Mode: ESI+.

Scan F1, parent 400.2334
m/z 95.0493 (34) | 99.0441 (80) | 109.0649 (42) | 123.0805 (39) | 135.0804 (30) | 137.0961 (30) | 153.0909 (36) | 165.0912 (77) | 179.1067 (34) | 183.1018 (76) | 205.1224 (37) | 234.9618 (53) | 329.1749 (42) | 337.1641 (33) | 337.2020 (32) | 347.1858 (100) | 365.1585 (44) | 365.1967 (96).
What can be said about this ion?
Likely formula C20H30O7 ([M+NH4]+, ion C20H34NO7+). Eluted at 6.7 min.
Assigned peaks: 95.0493 C6H7O+; 99.0441 C5H7O2+; 109.0649 C7H9O+; 135.0804 C9H11O+; 137.0961 C9H13O+; 153.0909 C9H13O2+; 165.0912 C10H13O2+; 179.1067 C11H15O2+; 183.1018 C10H15O3+; 205.1224 C13H17O2+ (C7H17NO5 lost); 329.1749 C20H25O4+ (H9NO3 lost); 337.1641 C18H25O6+ (C2H9NO lost); 337.2020 C19H29O5+ (CH5NO2 lost); 347.1858 C20H27O5+ (2 H2O + NH3 lost); 365.1967 C20H29O6+ (H2O + NH3 lost)

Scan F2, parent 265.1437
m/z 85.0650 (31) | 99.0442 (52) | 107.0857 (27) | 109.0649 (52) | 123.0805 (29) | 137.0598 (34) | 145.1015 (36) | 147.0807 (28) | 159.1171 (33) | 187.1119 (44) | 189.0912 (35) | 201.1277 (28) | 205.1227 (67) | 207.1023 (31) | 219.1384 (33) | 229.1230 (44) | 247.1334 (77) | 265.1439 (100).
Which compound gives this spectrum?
Ion formula C15H21O4+; adduct and structure open. Eluted at 6.7 min.
Assigned peaks: 85.0650 C5H9O+ (C10H12O3 lost); 99.0442 C5H7O2+ (C10H14O2 lost); 107.0857 C8H11+ (C7H10O4 lost); 109.0649 C7H9O+ (C8H12O3 lost); 137.0598 C8H9O2+ (C7H12O2 lost); 145.1015 C11H13+ (C4H8O4 lost); 147.0807 C10H11O+ (C5H10O3 lost); 159.1171 C12H15+ (C3H6O4 lost); 187.1119 C13H15O+ (C2H6O3 lost); 189.0912 C12H13O2+ (C3H8O2 lost); 201.1277 C14H17O+ (CH2O2 + H2O lost); 205.1227 C13H17O2+ (C2H4O2 lost); 207.1023 C12H15O3+ (C3H6O lost); 219.1384 C14H19O2+ (CH2O2 lost); 229.1230 C15H17O2+ (2 H2O lost); 247.1334 C15H19O3+ (H2O lost); 265.1439 C15H21O4+ (precursor)

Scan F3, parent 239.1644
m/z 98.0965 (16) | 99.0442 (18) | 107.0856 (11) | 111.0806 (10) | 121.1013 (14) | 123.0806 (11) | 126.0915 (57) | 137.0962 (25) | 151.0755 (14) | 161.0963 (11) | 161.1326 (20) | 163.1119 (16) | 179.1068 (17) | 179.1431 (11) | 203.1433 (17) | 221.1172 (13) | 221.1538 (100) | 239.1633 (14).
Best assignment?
Ion formula C14H23O3+; adduct and structure open. Eluted at 6.8 min.
Assigned peaks: 99.0442 C5H7O2+ (C9H16O lost); 107.0856 C8H11+ (C6H12O3 lost); 111.0806 C7H11O+ (C7H12O2 lost); 137.0962 C9H13O+ (C5H10O2 lost); 151.0755 C9H11O2+ (C5H12O lost); 161.0963 C11H13O+ (C3H10O2 lost); 161.1326 C12H17+ (C2H6O3 lost); 163.1119 C11H15O+ (C3H8O2 lost); 179.1068 C11H15O2+ (C3H8O lost); 179.1431 C12H19O+ (C2H4O2 lost); 203.1433 C14H19O+ (2 H2O lost); 221.1538 C14H21O2+ (H2O lost); 239.1633 C14H23O3+ (precursor)

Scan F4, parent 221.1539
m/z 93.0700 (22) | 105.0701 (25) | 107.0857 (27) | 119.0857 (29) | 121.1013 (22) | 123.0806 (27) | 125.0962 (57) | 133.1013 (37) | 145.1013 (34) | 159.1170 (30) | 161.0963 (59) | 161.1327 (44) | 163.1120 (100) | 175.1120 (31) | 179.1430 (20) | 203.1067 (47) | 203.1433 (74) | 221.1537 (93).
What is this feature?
Ion formula C14H21O2+; adduct and structure open. Eluted at 6.8 min.
Assigned peaks: 93.0700 C7H9+ (C7H12O2 lost); 105.0701 C8H9+ (C6H12O2 lost); 107.0857 C8H11+ (C6H10O2 lost); 119.0857 C9H11+ (C5H10O2 lost); 125.0962 C8H13O+ (C6H8O lost); 133.1013 C10H13+ (C4H8O2 lost); 145.1013 C11H13+ (C3H8O2 lost); 159.1170 C12H15+ (C2H6O2 lost); 161.0963 C11H13O+ (C3H8O lost); 161.1327 C12H17+ (C2H4O2 lost); 163.1120 C11H15O+ (C3H6O lost); 175.1120 C12H15O+ (C2H6O lost); 179.1430 C12H19O+ (C2H2O lost); 203.1433 C14H19O+ (H2O lost); 221.1537 C14H21O2+ (precursor)

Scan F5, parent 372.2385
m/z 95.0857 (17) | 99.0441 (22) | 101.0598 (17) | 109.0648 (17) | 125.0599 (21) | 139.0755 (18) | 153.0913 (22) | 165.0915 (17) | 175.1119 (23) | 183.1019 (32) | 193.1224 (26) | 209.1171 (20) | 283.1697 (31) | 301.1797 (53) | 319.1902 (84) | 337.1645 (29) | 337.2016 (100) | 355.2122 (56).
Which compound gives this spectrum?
Likely formula C19H30O6 ([M+NH4]+, ion C19H34NO6+). Eluted at 6.8 min.
Assigned peaks: 95.0857 C7H11+; 99.0441 C5H7O2+; 101.0598 C5H9O2+; 109.0648 C7H9O+; 125.0599 C7H9O2+; 139.0755 C8H11O2+; 153.0913 C9H13O2+; 165.0915 C10H13O2+; 175.1119 C12H15O+ (C7H19NO5 lost); 183.1019 C10H15O3+ (C9H19NO3 lost); 193.1224 C12H17O2+ (C7H17NO4 lost); 209.1171 C12H17O3+ (C7H17NO3 lost); 283.1697 C19H23O2+ (H11NO4 lost); 301.1797 C19H25O3+ (H9NO3 lost); 319.1902 C19H27O4+ (2 H2O + NH3 lost); 337.2016 C19H29O5+ (H2O + NH3 lost); 355.2122 C19H31O6+ (NH3 lost)

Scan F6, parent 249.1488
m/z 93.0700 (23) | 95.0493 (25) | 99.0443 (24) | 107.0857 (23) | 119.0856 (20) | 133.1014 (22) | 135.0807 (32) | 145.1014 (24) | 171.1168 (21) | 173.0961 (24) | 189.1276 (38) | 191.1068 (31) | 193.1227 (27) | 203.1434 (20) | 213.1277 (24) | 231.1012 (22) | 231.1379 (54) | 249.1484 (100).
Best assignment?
Ion formula C15H21O3+; adduct and structure open. Eluted at 6.8 min.
Assigned peaks: 93.0700 C7H9+ (C8H12O3 lost); 95.0493 C6H7O+ (C9H14O2 lost); 99.0443 C5H7O2+ (C10H14O lost); 107.0857 C8H11+ (C7H10O3 lost); 119.0856 C9H11+ (C6H10O3 lost); 133.1014 C10H13+ (C5H8O3 lost); 135.0807 C9H11O+ (C6H10O2 lost); 145.1014 C11H13+ (C4H8O3 lost); 171.1168 C13H15+ (C2H6O3 lost); 173.0961 C12H13O+ (C3H8O2 lost); 189.1276 C13H17O+ (C2H4O2 lost); 191.1068 C12H15O2+ (C3H6O lost); 193.1227 C12H17O2+ (C3H4O lost); 203.1434 C14H19O+ (CH2O2 lost); 213.1277 C15H17O+ (2 H2O lost); 231.1379 C15H19O2+ (H2O lost); 249.1484 C15H21O3+ (precursor)

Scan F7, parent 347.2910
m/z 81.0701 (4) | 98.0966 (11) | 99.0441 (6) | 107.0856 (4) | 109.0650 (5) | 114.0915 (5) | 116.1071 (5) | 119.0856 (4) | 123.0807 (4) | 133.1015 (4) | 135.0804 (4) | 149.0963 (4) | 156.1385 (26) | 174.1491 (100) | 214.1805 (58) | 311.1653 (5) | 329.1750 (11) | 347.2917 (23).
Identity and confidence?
Ion formula C18H39N2O4+; adduct and structure open. Eluted at 6.8 min.
Assigned peaks: 81.0701 C6H9+; 98.0966 C6H12N+; 99.0441 C5H7O2+; 107.0856 C8H11+; 109.0650 C7H9O+; 114.0915 C6H12NO+; 116.1071 C6H14NO+; 133.1015 C10H13+; 149.0963 C10H13O+ (C8H26N2O3 lost); 156.1385 C9H18NO+ (C9H21NO3 lost); 174.1491 C9H20NO2+ (C9H19NO2 lost); 214.1805 C12H24NO2+ (C6H15NO2 lost); 347.2917 C18H39N2O4+ (precursor)

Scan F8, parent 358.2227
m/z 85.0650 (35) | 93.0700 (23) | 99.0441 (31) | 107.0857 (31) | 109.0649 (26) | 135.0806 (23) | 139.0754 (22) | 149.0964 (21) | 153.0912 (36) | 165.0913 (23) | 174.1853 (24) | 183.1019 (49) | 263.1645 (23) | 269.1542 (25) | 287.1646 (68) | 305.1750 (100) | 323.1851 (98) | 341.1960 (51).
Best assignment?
Ion formula C18H32NO6+; adduct and structure open. Eluted at 6.8 min.
Assigned peaks: 85.0650 C5H9O+; 93.0700 C7H9+; 99.0441 C5H7O2+; 107.0857 C8H11+; 109.0649 C7H9O+; 135.0806 C9H11O+; 139.0754 C8H11O2+; 149.0964 C10H13O+; 153.0912 C9H13O2+; 165.0913 C10H13O2+ (C8H19NO4 lost); 174.1853 C10H24NO+ (C8H8O5 lost); 183.1019 C10H15O3+ (C8H17NO3 lost); 263.1645 C16H23O3+ (C2H9NO3 lost); 269.1542 C18H21O2+ (H11NO4 lost); 287.1646 C18H23O3+ (H9NO3 lost); 305.1750 C18H25O4+ (2 H2O + NH3 lost); 323.1851 C18H27O5+ (H2O + NH3 lost); 341.1960 C18H29O6+ (NH3 lost)

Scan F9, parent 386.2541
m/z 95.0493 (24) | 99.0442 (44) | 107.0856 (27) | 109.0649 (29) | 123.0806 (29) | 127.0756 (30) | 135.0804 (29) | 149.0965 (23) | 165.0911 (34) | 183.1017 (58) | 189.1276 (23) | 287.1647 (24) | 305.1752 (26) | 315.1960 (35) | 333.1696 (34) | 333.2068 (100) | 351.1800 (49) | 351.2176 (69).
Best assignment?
Likely formula C20H32O6 ([M+NH4]+, ion C20H36NO6+). Eluted at 6.8 min.
Assigned peaks: 95.0493 C6H7O+; 99.0442 C5H7O2+; 107.0856 C8H11+; 109.0649 C7H9O+; 127.0756 C7H11O2+; 135.0804 C9H11O+; 149.0965 C10H13O+; 165.0911 C10H13O2+; 183.1017 C10H15O3+; 189.1276 C13H17O+ (C7H19NO5 lost); 287.1647 C18H23O3+ (C2H13NO3 lost); 305.1752 C18H25O4+ (C2H11NO2 lost); 315.1960 C20H27O3+ (H9NO3 lost); 333.2068 C20H29O4+ (2 H2O + NH3 lost); 351.2176 C20H31O5+ (H2O + NH3 lost)

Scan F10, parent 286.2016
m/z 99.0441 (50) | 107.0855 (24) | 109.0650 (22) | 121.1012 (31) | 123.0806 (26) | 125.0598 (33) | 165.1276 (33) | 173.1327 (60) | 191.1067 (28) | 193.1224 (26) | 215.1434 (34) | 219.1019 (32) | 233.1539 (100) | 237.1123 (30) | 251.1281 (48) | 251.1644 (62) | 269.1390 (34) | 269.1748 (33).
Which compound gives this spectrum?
Likely formula C15H24O4 ([M+NH4]+, ion C15H28NO4+). Eluted at 6.8 min.
Assigned peaks: 99.0441 C5H7O2+ (C10H21NO2 lost); 107.0855 C8H11+ (C7H17NO4 lost); 109.0650 C7H9O+ (C8H19NO3 lost); 125.0598 C7H9O2+ (C8H19NO2 lost); 165.1276 C11H17O+ (C4H11NO3 lost); 173.1327 C13H17+ (C2H11NO4 lost); 191.1067 C12H15O2+ (C3H13NO2 lost); 193.1224 C12H17O2+ (C3H11NO2 lost); 215.1434 C15H19O+ (H9NO3 lost); 233.1539 C15H21O2+ (2 H2O + NH3 lost); 251.1644 C15H23O3+ (H2O + NH3 lost); 269.1748 C15H25O4+ (NH3 lost)

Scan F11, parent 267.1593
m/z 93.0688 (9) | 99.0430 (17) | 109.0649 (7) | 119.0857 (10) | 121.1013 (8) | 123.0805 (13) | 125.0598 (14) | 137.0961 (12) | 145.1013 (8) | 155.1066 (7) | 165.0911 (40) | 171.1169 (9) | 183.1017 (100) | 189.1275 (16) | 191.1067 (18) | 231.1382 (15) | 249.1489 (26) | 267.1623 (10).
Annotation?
Ion formula C15H23O4+; adduct and structure open. Eluted at 6.8 min.
Assigned peaks: 109.0649 C7H9O+ (C8H14O3 lost); 119.0857 C9H11+ (C6H12O4 lost); 125.0598 C7H9O2+ (C8H14O2 lost); 137.0961 C9H13O+ (C6H10O3 lost); 145.1013 C11H13+ (C4H10O4 lost); 155.1066 C9H15O2+ (C6H8O2 lost); 165.0911 C10H13O2+ (C5H10O2 lost); 171.1169 C13H15+ (C2H8O4 lost); 183.1017 C10H15O3+ (C5H8O lost); 189.1275 C13H17O+ (C2H6O3 lost); 191.1067 C12H15O2+ (C3H8O2 lost); 231.1382 C15H19O2+ (2 H2O lost); 249.1489 C15H21O3+ (H2O lost); 267.1623 C15H23O4+ (precursor)

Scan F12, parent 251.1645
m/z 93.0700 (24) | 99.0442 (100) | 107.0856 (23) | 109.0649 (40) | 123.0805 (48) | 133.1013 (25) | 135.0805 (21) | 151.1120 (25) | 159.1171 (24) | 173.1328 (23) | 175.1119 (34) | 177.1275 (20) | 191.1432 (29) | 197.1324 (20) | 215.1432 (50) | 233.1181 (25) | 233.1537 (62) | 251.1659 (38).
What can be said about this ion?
Ion formula C15H23O3+; adduct and structure open. Eluted at 6.8 min.
Assigned peaks: 93.0700 C7H9+ (C8H14O3 lost); 99.0442 C5H7O2+ (C10H16O lost); 107.0856 C8H11+ (C7H12O3 lost); 109.0649 C7H9O+ (C8H14O2 lost); 133.1013 C10H13+ (C5H10O3 lost); 135.0805 C9H11O+ (C6H12O2 lost); 151.1120 C10H15O+ (C5H8O2 lost); 159.1171 C12H15+ (C3H8O3 lost); 173.1328 C13H17+ (C2H6O3 lost); 175.1119 C12H15O+ (C3H8O2 lost); 177.1275 C12H17O+ (C3H6O2 lost); 191.1432 C13H19O+ (C2H4O2 lost); 197.1324 C15H17+ (3 H2O lost); 215.1432 C15H19O+ (2 H2O lost); 233.1537 C15H21O2+ (H2O lost); 251.1659 C15H23O3+ (precursor)

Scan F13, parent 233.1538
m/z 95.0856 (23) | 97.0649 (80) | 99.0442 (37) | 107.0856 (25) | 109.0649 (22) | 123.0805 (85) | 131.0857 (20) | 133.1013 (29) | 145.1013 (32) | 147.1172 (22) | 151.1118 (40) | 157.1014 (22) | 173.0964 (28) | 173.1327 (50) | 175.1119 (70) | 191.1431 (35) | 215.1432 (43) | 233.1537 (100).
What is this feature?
Ion formula C15H21O2+; adduct and structure open. Eluted at 6.9 min.
Assigned peaks: 95.0856 C7H11+ (C8H10O2 lost); 97.0649 C6H9O+ (C9H12O lost); 99.0442 C5H7O2+ (C10H14 lost); 107.0856 C8H11+ (C7H10O2 lost); 109.0649 C7H9O+ (C8H12O lost); 131.0857 C10H11+ (C5H10O2 lost); 133.1013 C10H13+ (C5H8O2 lost); 145.1013 C11H13+ (C4H8O2 lost); 147.1172 C11H15+ (C4H6O2 lost); 151.1118 C10H15O+ (C5H6O lost); 157.1014 C12H13+ (C3H8O2 lost); 173.0964 C12H13O+ (C3H8O lost); 173.1327 C13H17+ (C2H4O2 lost); 175.1119 C12H15O+ (C3H6O lost); 191.1431 C13H19O+ (C2H2O lost); 215.1432 C15H19O+ (H2O lost); 233.1537 C15H21O2+ (precursor)

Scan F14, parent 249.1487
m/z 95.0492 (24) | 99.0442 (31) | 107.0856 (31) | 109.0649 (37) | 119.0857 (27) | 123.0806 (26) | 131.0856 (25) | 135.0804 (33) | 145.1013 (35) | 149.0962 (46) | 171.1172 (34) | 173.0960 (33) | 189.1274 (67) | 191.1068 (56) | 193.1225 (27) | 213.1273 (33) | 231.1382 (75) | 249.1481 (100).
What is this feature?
Ion formula C15H21O3+; adduct and structure open. Eluted at 6.9 min.
Assigned peaks: 95.0492 C6H7O+ (C9H14O2 lost); 99.0442 C5H7O2+ (C10H14O lost); 107.0856 C8H11+ (C7H10O3 lost); 109.0649 C7H9O+ (C8H12O2 lost); 119.0857 C9H11+ (C6H10O3 lost); 131.0856 C10H11+ (C5H10O3 lost); 135.0804 C9H11O+ (C6H10O2 lost); 145.1013 C11H13+ (C4H8O3 lost); 149.0962 C10H13O+ (C5H8O2 lost); 171.1172 C13H15+ (C2H6O3 lost); 173.0960 C12H13O+ (C3H8O2 lost); 189.1274 C13H17O+ (C2H4O2 lost); 191.1068 C12H15O2+ (C3H6O lost); 193.1225 C12H17O2+ (C3H4O lost); 213.1273 C15H17O+ (2 H2O lost); 231.1382 C15H19O2+ (H2O lost); 249.1481 C15H21O3+ (precursor)

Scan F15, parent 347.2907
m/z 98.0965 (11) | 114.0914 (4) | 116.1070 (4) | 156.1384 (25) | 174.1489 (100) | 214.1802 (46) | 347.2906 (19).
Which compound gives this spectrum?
Ion formula C18H39N2O4+; adduct and structure open. Eluted at 6.9 min.
Assigned peaks: 98.0965 C6H12N+; 116.1070 C6H14NO+; 156.1384 C9H18NO+ (C9H21NO3 lost); 174.1489 C9H20NO2+ (C9H19NO2 lost); 214.1802 C12H24NO2+ (C6H15NO2 lost); 347.2906 C18H39N2O4+ (precursor)

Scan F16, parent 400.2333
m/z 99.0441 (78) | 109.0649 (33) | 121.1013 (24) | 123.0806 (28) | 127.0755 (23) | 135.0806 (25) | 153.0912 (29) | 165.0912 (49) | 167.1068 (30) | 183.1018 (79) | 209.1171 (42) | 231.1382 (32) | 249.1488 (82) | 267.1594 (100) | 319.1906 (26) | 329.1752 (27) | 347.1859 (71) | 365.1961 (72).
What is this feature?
Likely formula C20H30O7 ([M+NH4]+, ion C20H34NO7+). Eluted at 6.9 min.
Assigned peaks: 99.0441 C5H7O2+; 109.0649 C7H9O+; 127.0755 C7H11O2+; 135.0806 C9H11O+; 153.0912 C9H13O2+; 165.0912 C10H13O2+; 167.1068 C10H15O2+; 183.1018 C10H15O3+; 209.1171 C12H17O3+ (C8H17NO4 lost); 249.1488 C15H21O3+ (C5H13NO4 lost); 267.1594 C15H23O4+ (C5H11NO3 lost); 319.1906 C19H27O4+ (CH7NO3 lost); 329.1752 C20H25O4+ (H9NO3 lost); 347.1859 C20H27O5+ (2 H2O + NH3 lost); 365.1961 C20H29O6+ (H2O + NH3 lost)

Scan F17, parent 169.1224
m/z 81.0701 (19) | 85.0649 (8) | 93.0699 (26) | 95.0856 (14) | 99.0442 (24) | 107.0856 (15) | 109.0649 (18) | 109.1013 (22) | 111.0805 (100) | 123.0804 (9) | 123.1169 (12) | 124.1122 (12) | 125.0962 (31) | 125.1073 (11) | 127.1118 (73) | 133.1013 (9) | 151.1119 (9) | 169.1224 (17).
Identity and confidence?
Likely formula C10H16O2 ([M+H]+, ion C10H17O2+). Eluted at 6.9 min.
Assigned peaks: 81.0701 C6H9+ (C4H8O2 lost); 85.0649 C5H9O+ (C5H8O lost); 93.0699 C7H9+ (C3H8O2 lost); 95.0856 C7H11+ (C3H6O2 lost); 99.0442 C5H7O2+ (C5H10 lost); 107.0856 C8H11+ (C2H6O2 lost); 109.0649 C7H9O+ (C3H8O lost); 109.1013 C8H13+ (C2H4O2 lost); 111.0805 C7H11O+ (C3H6O lost); 123.1169 C9H15+ (CH2O2 lost); 125.0962 C8H13O+ (C2H4O lost); 127.1118 C8H15O+ (C2H2O lost); 133.1013 C10H13+ (2 H2O lost); 151.1119 C10H15O+ (H2O lost); 169.1224 C10H17O2+ (precursor)

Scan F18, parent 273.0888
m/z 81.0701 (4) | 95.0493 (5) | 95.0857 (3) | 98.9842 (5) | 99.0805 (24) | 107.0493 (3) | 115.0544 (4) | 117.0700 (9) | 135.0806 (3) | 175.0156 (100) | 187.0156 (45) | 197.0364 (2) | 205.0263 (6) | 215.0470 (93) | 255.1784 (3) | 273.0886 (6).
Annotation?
Ion formula C14H18KO3+; adduct and structure open. Another ion of the same compound would help confirm this. Eluted at 6.9 min.
Assigned peaks: 95.0493 C6H7O+ (C8H11KO2 lost); 98.9842 C2H4KO2+ (C12H14O lost); 99.0805 C6H11O+ (C8H7KO2 lost); 115.0544 C9H7+ (C5H11KO3 lost); 117.0700 C9H9+ (C5H9KO3 lost); 175.0156 C8H8KO2+ (C6H10O lost); 187.0156 C9H8KO2+ (C5H10O lost); 205.0263 C9H10KO3+ (C5H8 lost); 215.0470 C11H12KO2+ (C3H6O lost); 273.0886 C14H18KO3+ (precursor)

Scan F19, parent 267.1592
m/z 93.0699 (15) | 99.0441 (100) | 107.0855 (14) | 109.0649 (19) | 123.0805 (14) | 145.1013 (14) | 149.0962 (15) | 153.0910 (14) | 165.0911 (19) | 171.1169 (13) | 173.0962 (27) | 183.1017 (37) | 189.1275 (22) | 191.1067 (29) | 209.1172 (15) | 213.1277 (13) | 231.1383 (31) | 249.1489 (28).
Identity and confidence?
Ion formula C15H23O4+; adduct and structure open. Eluted at 6.9 min.
Assigned peaks: 93.0699 C7H9+ (C8H14O4 lost); 99.0441 C5H7O2+ (C10H16O2 lost); 107.0855 C8H11+ (C7H12O4 lost); 109.0649 C7H9O+ (C8H14O3 lost); 145.1013 C11H13+ (C4H10O4 lost); 149.0962 C10H13O+ (C5H10O3 lost); 153.0910 C9H13O2+ (C6H10O2 lost); 165.0911 C10H13O2+ (C5H10O2 lost); 171.1169 C13H15+ (C2H8O4 lost); 173.0962 C12H13O+ (C3H10O3 lost); 183.1017 C10H15O3+ (C5H8O lost); 189.1275 C13H17O+ (C2H6O3 lost); 191.1067 C12H15O2+ (C3H8O2 lost); 209.1172 C12H17O3+ (C3H6O lost); 213.1277 C15H17O+ (3 H2O lost); 231.1383 C15H19O2+ (2 H2O lost); 249.1489 C15H21O3+ (H2O lost)

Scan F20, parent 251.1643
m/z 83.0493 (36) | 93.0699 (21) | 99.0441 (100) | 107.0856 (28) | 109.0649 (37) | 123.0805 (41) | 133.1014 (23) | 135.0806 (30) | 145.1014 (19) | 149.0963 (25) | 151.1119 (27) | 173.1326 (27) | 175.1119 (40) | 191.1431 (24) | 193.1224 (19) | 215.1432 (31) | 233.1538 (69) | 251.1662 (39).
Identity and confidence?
Ion formula C15H23O3+; adduct and structure open. Eluted at 6.9 min.
Assigned peaks: 83.0493 C5H7O+ (C10H16O2 lost); 93.0699 C7H9+ (C8H14O3 lost); 99.0441 C5H7O2+ (C10H16O lost); 107.0856 C8H11+ (C7H12O3 lost); 109.0649 C7H9O+ (C8H14O2 lost); 133.1014 C10H13+ (C5H10O3 lost); 135.0806 C9H11O+ (C6H12O2 lost); 145.1014 C11H13+ (C4H10O3 lost); 149.0963 C10H13O+ (C5H10O2 lost); 151.1119 C10H15O+ (C5H8O2 lost); 173.1326 C13H17+ (C2H6O3 lost); 175.1119 C12H15O+ (C3H8O2 lost); 191.1431 C13H19O+ (C2H4O2 lost); 193.1224 C12H17O2+ (C3H6O lost); 215.1432 C15H19O+ (2 H2O lost); 233.1538 C15H21O2+ (H2O lost); 251.1662 C15H23O3+ (precursor)

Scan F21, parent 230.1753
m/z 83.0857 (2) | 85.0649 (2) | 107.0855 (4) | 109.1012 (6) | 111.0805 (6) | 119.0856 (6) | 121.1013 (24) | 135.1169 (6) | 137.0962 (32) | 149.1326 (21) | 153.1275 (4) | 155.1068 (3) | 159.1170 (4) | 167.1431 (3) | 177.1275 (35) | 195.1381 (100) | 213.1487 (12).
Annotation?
Level 3: related to the [M+NH4]+ ion of 2-((1S)-1-Hydroxypentyl)-4-methoxy-2,3-dihydropyran-6-one, CCCCC(O)C1CC(OC)=CC(=O)O1, with +CH2 -O (-1.9793 Da). That gives C12H20O3 ([M+NH4]+). The formula is firmer than the structure. Eluted at 6.9 min.
Assigned peaks: 83.0857 C6H11+ (C6H13NO3 lost); 85.0649 C5H9O+ (C7H15NO2 lost); 107.0855 C8H11+ (C4H13NO3 lost); 109.1012 C8H13+ (C4H11NO3 lost); 111.0805 C7H11O+ (C5H13NO2 lost); 119.0856 C9H11+ (C3H13NO3 lost); 135.1169 C10H15+ (C2H9NO3 lost); 137.0962 C9H13O+ (C3H11NO2 lost); 149.1326 C11H17+ (CH7NO3 lost); 153.1275 C10H17O+ (C2H7NO2 lost); 155.1068 C9H15O2+ (C3H9NO lost); 167.1431 C11H19O+ (CH5NO2 lost); 177.1275 C12H17O+ (2 H2O + NH3 lost); 195.1381 C12H19O2+ (H2O + NH3 lost); 213.1487 C12H21O3+ (NH3 lost)

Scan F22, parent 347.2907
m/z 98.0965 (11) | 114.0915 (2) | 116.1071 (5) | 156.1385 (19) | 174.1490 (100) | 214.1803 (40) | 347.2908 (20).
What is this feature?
Ion formula C18H39N2O4+; adduct and structure open. Eluted at 7.0 min.
Assigned peaks: 98.0965 C6H12N+; 116.1071 C6H14NO+; 156.1385 C9H18NO+ (C9H21NO3 lost); 174.1490 C9H20NO2+ (C9H19NO2 lost); 214.1803 C12H24NO2+ (C6H15NO2 lost); 347.2908 C18H39N2O4+ (precursor)

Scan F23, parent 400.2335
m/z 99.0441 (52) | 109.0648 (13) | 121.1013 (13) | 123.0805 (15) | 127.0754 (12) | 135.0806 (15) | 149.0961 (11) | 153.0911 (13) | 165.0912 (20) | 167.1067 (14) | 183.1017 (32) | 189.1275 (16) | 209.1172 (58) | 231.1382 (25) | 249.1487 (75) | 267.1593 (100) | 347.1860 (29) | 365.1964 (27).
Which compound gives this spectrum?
Likely formula C20H30O7 ([M+NH4]+, ion C20H34NO7+). Eluted at 7.0 min.
Assigned peaks: 99.0441 C5H7O2+; 109.0648 C7H9O+; 127.0754 C7H11O2+; 135.0806 C9H11O+; 149.0961 C10H13O+; 153.0911 C9H13O2+; 165.0912 C10H13O2+; 167.1067 C10H15O2+; 183.1017 C10H15O3+; 189.1275 C13H17O+; 209.1172 C12H17O3+ (C8H17NO4 lost); 249.1487 C15H21O3+ (C5H13NO4 lost); 267.1593 C15H23O4+ (C5H11NO3 lost); 347.1860 C20H27O5+ (2 H2O + NH3 lost); 365.1964 C20H29O6+ (H2O + NH3 lost)

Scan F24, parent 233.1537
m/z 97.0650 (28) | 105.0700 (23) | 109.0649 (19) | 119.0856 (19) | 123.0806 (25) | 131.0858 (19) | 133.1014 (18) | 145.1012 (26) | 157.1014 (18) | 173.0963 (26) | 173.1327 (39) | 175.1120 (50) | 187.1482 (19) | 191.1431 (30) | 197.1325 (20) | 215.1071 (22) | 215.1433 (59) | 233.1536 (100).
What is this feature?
Ion formula C15H21O2+; adduct and structure open. Eluted at 7.0 min.
Assigned peaks: 97.0650 C6H9O+ (C9H12O lost); 105.0700 C8H9+ (C7H12O2 lost); 109.0649 C7H9O+ (C8H12O lost); 119.0856 C9H11+ (C6H10O2 lost); 131.0858 C10H11+ (C5H10O2 lost); 133.1014 C10H13+ (C5H8O2 lost); 145.1012 C11H13+ (C4H8O2 lost); 157.1014 C12H13+ (C3H8O2 lost); 173.0963 C12H13O+ (C3H8O lost); 173.1327 C13H17+ (C2H4O2 lost); 175.1120 C12H15O+ (C3H6O lost); 187.1482 C14H19+ (CH2O2 lost); 191.1431 C13H19O+ (C2H2O lost); 197.1325 C15H17+ (2 H2O lost); 215.1433 C15H19O+ (H2O lost); 233.1536 C15H21O2+ (precursor)

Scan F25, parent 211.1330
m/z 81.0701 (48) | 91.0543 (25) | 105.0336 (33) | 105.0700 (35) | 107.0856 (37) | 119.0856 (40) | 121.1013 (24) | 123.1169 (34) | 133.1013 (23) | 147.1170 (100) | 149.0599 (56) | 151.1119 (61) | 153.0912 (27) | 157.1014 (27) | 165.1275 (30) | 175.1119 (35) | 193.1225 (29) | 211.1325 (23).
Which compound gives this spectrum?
Likely formula C12H18O3 ([M+H]+, ion C12H19O3+). Eluted at 7.0 min.
Assigned peaks: 81.0701 C6H9+ (C6H10O3 lost); 91.0543 C7H7+ (C5H12O3 lost); 105.0336 C7H5O+ (C5H14O2 lost); 105.0700 C8H9+ (C4H10O3 lost); 107.0856 C8H11+ (C4H8O3 lost); 119.0856 C9H11+ (C3H8O3 lost); 123.1169 C9H15+ (C3H4O3 lost); 133.1013 C10H13+ (C2H6O3 lost); 147.1170 C11H15+ (CH2O2 + H2O lost); 149.0599 C9H9O2+ (C3H10O lost); 151.1119 C10H15O+ (C2H4O2 lost); 153.0912 C9H13O2+ (C3H6O lost); 157.1014 C12H13+ (3 H2O lost); 165.1275 C11H17O+ (CH2O2 lost); 175.1119 C12H15O+ (2 H2O lost); 193.1225 C12H17O2+ (H2O lost); 211.1325 C12H19O3+ (precursor)

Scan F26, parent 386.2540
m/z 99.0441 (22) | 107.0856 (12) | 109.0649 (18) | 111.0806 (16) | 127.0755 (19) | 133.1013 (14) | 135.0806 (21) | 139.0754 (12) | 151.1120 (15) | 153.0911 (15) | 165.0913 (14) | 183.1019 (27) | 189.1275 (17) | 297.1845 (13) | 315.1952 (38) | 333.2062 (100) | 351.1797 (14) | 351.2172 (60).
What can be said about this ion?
Ion formula C20H36NO6+; adduct and structure open. Eluted at 7.0 min.
Assigned peaks: 99.0441 C5H7O2+; 107.0856 C8H11+; 109.0649 C7H9O+; 111.0806 C7H11O+; 127.0755 C7H11O2+; 133.1013 C10H13+; 135.0806 C9H11O+; 139.0754 C8H11O2+; 151.1120 C10H15O+; 153.0911 C9H13O2+; 165.0913 C10H13O2+; 183.1019 C10H15O3+; 189.1275 C13H17O+ (C7H19NO5 lost); 297.1845 C20H25O2+ (H11NO4 lost); 315.1952 C20H27O3+ (H9NO3 lost); 333.2062 C20H29O4+ (2 H2O + NH3 lost); 351.2172 C20H31O5+ (H2O + NH3 lost)

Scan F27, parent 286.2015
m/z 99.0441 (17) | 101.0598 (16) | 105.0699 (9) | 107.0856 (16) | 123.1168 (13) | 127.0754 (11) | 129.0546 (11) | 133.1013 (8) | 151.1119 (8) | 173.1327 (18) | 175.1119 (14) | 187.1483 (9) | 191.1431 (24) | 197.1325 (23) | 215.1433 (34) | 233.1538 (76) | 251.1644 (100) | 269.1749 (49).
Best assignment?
Likely formula C15H24O4 ([M+NH4]+, ion C15H28NO4+). Eluted at 7.0 min.
Assigned peaks: 99.0441 C5H7O2+ (C10H21NO2 lost); 101.0598 C5H9O2+ (C10H19NO2 lost); 105.0699 C8H9+ (C7H19NO4 lost); 107.0856 C8H11+ (C7H17NO4 lost); 123.1168 C9H15+ (C6H13NO4 lost); 127.0754 C7H11O2+ (C8H17NO2 lost); 129.0546 C6H9O3+ (C9H19NO lost); 133.1013 C10H13+ (C5H15NO4 lost); 151.1119 C10H15O+ (C5H13NO3 lost); 173.1327 C13H17+ (C2H11NO4 lost); 175.1119 C12H15O+ (C3H13NO3 lost); 187.1483 C14H19+ (CH9NO4 lost); 191.1431 C13H19O+ (C2H9NO3 lost); 197.1325 C15H17+ (H11NO4 lost); 215.1433 C15H19O+ (H9NO3 lost); 233.1538 C15H21O2+ (2 H2O + NH3 lost); 251.1644 C15H23O3+ (H2O + NH3 lost); 269.1749 C15H25O4+ (NH3 lost)

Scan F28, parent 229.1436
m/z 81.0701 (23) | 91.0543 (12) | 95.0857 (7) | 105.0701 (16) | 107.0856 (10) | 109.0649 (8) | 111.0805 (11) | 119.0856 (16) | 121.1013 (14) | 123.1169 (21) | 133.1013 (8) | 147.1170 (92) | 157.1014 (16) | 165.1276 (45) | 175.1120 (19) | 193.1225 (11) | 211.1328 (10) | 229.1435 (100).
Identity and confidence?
C12H20O4, [M+H]+: FA 12:2;O2 or an isomer (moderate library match). Only the carbons, unsaturation and extra oxygens of the chain are known. Eluted at 7.0 min.
Assigned peaks: 81.0701 C6H9+ (C6H12O4 lost); 91.0543 C7H7+ (C5H14O4 lost); 95.0857 C7H11+ (C5H10O4 lost); 105.0701 C8H9+ (C4H12O4 lost); 107.0856 C8H11+ (C4H10O4 lost); 109.0649 C7H9O+ (C5H12O3 lost); 119.0856 C9H11+ (C3H10O4 lost); 123.1169 C9H15+ (C3H6O4 lost); 133.1013 C10H13+ (C2H8O4 lost); 147.1170 C11H15+ (CH6O4 lost); 157.1014 C12H13+ (H8O4 lost); 165.1276 C11H17O+ (CH2O2 + H2O lost); 175.1120 C12H15O+ (3 H2O lost); 193.1225 C12H17O2+ (2 H2O lost); 229.1435 C12H21O4+ (precursor)

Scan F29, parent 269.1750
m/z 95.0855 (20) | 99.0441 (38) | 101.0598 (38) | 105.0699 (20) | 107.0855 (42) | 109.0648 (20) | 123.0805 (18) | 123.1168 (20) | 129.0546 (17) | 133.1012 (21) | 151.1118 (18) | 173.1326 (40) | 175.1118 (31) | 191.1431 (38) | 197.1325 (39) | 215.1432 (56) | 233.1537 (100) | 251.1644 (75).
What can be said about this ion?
Ion formula C15H25O4+; adduct and structure open. Eluted at 7.0 min.
Assigned peaks: 95.0855 C7H11+ (C8H14O4 lost); 99.0441 C5H7O2+ (C10H18O2 lost); 101.0598 C5H9O2+ (C10H16O2 lost); 105.0699 C8H9+ (C7H16O4 lost); 107.0855 C8H11+ (C7H14O4 lost); 109.0648 C7H9O+ (C8H16O3 lost); 123.1168 C9H15+ (C6H10O4 lost); 129.0546 C6H9O3+ (C9H16O lost); 133.1012 C10H13+ (C5H12O4 lost); 151.1118 C10H15O+ (C5H10O3 lost); 173.1326 C13H17+ (C2H8O4 lost); 175.1118 C12H15O+ (C3H10O3 lost); 191.1431 C13H19O+ (C2H6O3 lost); 197.1325 C15H17+ (H8O4 lost); 215.1432 C15H19O+ (3 H2O lost); 233.1537 C15H21O2+ (2 H2O lost); 251.1644 C15H23O3+ (H2O lost)

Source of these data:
Source given for the study: environmental samples
Acquired on: Q Exactive
Study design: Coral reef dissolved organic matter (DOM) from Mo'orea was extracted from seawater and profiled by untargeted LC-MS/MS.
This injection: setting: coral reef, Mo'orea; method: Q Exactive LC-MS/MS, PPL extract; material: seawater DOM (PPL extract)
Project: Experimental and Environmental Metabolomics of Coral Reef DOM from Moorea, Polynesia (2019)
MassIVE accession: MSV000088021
